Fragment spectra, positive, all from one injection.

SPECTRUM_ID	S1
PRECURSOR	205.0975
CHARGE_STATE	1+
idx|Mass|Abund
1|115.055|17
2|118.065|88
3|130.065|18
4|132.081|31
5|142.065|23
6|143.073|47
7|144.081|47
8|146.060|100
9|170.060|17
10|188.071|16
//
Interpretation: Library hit: Tryptophan; C11H12N2O2; [M+H]+; NC(Cc1c[nH]c2ccccc12)C(=O)O. Belongs to Indoles and derivatives. RT = 56 s

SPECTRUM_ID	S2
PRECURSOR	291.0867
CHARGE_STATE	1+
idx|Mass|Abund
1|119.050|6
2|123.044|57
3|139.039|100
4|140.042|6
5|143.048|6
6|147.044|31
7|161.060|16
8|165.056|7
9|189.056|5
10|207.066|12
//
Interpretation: Peaks explained: 207.066 C11H11O4+, 165.056 C9H9O3+, 161.060 C10H9O2+, 147.044 C9H7O2+, 139.039 C7H7O3+, 123.044 C7H7O2+. epicatechin, C15H14O6, [M+H]+, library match (level 2). SMILES Oc1cc(O)c2c(c1)OC(c1ccc(O)c(O)c1)C(O)C2 The spectrum does not separate it from 3`,4,4`,5,7-Pentahydroxyflavan (Oc1cc(O)c2c(c1)OC(c1ccc(O)c(O)c1)CC2O). RT = 102 s

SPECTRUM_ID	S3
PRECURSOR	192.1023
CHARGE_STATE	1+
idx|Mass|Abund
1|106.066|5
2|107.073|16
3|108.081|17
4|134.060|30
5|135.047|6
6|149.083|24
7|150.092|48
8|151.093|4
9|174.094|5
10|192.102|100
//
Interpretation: Assigned ions: 150.092 C9H12NO+, 134.060 C8H8NO+, 108.081 C7H10N+, 106.066 C7H8N+. Ion formula C11H14NO2+; adduct and structure open. Likely class: Pyridines and derivatives. RT = 165 s

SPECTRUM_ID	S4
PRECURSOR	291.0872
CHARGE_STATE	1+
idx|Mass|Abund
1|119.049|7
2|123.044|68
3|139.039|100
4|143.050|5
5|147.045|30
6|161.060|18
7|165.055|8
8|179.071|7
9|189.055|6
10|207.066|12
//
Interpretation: Main product ions: 207.066 C11H11O4+, 165.055 C9H9O3+, 161.060 C10H9O2+, 147.045 C9H7O2+, 139.039 C7H7O3+, 123.044 C7H7O2+. C15H14O6, seen as [M+H]+. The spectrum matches epicatechin, Oc1cc(O)c2c(c1)OC(c1ccc(O)c(O)c1)C(O)C2 (MSI level 2). The isomer 3`,4,4`,5,7-Pentahydroxyflavan (Oc1cc(O)c2c(c1)OC(c1ccc(O)c(O)c1)CC2O) fits about as well. RT = 186 s

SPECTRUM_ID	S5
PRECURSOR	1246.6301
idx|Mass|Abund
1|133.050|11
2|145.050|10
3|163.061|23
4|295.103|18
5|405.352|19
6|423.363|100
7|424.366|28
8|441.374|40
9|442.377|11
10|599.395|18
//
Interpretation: No annotation. RT = 274 s

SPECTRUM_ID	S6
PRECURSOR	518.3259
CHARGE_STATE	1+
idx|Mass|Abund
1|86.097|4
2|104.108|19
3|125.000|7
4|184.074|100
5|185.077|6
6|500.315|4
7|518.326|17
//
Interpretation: Main product ions: 184.074 C5H15NO4P+, 125.000 C2H6O4P+, 104.108 C5H14NO+, 86.097 C5H12N+. LPC 18:3, C26H48NO7P, [M+H]+; lysophosphatidylcholine by its class-specific fragments. RT = 392 s

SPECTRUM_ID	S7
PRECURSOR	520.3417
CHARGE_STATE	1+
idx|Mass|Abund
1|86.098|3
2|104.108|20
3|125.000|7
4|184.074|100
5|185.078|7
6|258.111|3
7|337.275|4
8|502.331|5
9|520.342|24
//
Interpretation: Assigned ions: 184.074 C5H15NO4P+, 104.108 C5H14NO+. LPC 18:2, C26H50NO7P, [M+H]+; lysophosphatidylcholine by its class-specific fragments. RT = 409 s

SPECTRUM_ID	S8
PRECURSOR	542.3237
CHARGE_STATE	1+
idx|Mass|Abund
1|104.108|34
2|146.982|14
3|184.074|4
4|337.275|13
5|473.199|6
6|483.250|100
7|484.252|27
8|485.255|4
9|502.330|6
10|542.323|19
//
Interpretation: Peaks explained: 483.250 C23H41NaO7P+, 337.275 C21H37O3+, 146.982 C2H5NaO4P+, 104.108 C5H14NO+. Ion C26H50NNaO7P+, likely [M+Na]+ of C26H50NO7P; structure open. Likely class: Glycerophospholipids. RT = 409 s

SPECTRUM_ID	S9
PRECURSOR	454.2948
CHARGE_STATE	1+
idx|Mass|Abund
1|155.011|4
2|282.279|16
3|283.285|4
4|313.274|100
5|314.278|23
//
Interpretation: Fragment formulas: 313.274 C19H37O3+, 282.279 C18H36NO+. Lipid: LPE 16:0 (C21H44NO7P, [M+H]+). The spectrum gives chain length, not branching or attachment site. RT = 418 s

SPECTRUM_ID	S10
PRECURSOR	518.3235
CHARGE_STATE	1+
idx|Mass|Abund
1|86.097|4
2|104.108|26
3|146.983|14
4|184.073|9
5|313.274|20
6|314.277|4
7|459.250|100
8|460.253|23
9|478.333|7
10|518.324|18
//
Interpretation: Fragments: 459.250 C21H41NaO7P+, 104.108 C5H14NO+. Tentative: LPC 16:0 (C24H50NO7P, [M+Na]+). Branching and the place of the chain on the backbone are not determined. (lysophosphatidylcholine). RT = 421 s

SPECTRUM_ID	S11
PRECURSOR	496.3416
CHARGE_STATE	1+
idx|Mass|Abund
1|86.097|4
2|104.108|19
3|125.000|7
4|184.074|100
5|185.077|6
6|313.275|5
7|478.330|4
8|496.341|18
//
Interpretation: Peaks explained: 313.275 C19H37O3+, 184.074 C5H15NO4P+, 125.000 C2H6O4P+, 104.108 C5H14NO+. Fragments are those of a lysophosphatidylcholine. Mass fits LPC 16:0, C24H50NO7P, as [M+H]+. The spectrum gives chain length, not branching or attachment site. RT = 422 s

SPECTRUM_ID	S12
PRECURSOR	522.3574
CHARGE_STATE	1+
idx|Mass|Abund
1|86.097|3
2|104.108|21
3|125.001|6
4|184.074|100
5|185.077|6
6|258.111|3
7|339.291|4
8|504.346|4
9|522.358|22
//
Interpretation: Assigned ions: 504.346 C26H51NO6P+, 184.074 C5H15NO4P+, 125.001 C2H6O4P+, 104.108 C5H14NO+. [M+H]+ of LPC 18:1, C26H52NO7P (rule-based lipid annotation). RT = 431 s

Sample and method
Source given for the study: food metagenome
MS platform: maXis
Preparation in this study: Standard ethanol extraction; C18 reversed-phase UHPLC; Bruker maXis Impact Q-TOF, positive polarity LC-MS/MS.
Run details: material: bean; extract: ethanol; method: C18 RP-UHPLC, positive mode, maXis Impact
Title: GFOP - Food - Plate12 fruit vegetable
Tags: Global FoodOmics, food, fruit, vegetable, GFOP, metabolome
